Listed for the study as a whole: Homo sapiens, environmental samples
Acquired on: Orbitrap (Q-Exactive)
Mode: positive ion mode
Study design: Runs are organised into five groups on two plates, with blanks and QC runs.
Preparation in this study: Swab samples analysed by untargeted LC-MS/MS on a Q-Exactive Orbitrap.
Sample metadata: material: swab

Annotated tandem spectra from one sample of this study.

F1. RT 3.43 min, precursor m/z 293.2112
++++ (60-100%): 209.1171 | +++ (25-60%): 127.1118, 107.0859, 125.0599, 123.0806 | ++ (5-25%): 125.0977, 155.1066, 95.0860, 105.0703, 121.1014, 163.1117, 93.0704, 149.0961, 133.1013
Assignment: Ion formula C18H29O3+; adduct and structure open.
Assigned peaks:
93.0704: C7H9+
95.0860: C7H11+
105.0703: C8H9+
107.0859: C8H11+
121.1014: C9H13+
125.0599: C7H9O2+
127.1118: C8H15O+
133.1013: C10H13+
149.0961: C10H13O+
155.1066: C9H15O2+
163.1117: C11H15O+
209.1171: C12H17O3+ (loss of C6H12)

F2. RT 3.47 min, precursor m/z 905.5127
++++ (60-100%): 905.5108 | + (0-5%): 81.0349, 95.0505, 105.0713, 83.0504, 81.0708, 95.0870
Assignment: Unassigned.

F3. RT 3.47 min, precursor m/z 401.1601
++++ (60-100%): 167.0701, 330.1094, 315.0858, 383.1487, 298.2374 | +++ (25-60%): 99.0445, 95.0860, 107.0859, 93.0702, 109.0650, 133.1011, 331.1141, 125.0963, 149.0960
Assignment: Ion formula probably C22H25O7+.
Assigned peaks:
93.0702: C7H9+
95.0860: C7H11+
99.0445: C5H7O2+
107.0859: C8H11+
109.0650: C7H9O+
125.0963: C8H13O+
133.1011: C10H13+
149.0960: C10H13O+
167.0701: C9H11O3+
315.0858: C17H15O6+ (loss of C5H10O)
330.1094: C18H18O6+•
383.1487: C22H23O6+ (loss of H2O)

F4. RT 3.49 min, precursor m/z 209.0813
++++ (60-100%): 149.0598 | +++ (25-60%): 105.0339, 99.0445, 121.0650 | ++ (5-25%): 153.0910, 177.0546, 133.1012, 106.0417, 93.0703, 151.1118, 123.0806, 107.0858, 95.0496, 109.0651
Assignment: Ion formula C11H13O4+; adduct and structure open.
Assigned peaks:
93.0703: C7H9+
95.0496: C6H7O+
99.0445: C5H7O2+
105.0339: C7H5O+
106.0417: C7H6O+•
107.0858: C8H11+
109.0651: C7H9O+
121.0650: C8H9O+ (loss of C3H4O3)
149.0598: C9H9O2+ (loss of C2H4O2)
153.0910: C9H13O2+ (loss of C2O2)
177.0546: C10H9O3+ (loss of CH4O)

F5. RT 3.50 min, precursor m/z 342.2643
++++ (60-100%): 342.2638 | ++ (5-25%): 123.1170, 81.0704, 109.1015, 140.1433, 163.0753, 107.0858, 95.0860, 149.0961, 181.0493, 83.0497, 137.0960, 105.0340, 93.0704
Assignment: Ion formula probably C19H36NO4+.
Assigned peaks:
81.0704: C6H9+
83.0497: C5H7O+
93.0704: C7H9+
95.0860: C7H11+
105.0340: C7H5O+
107.0858: C8H11+
109.1015: C8H13+
123.1170: C9H15+
137.0960: C9H13O+
140.1433: C9H18N+
149.0961: C10H13O+
163.0753: C10H11O2+
342.2638: precursor
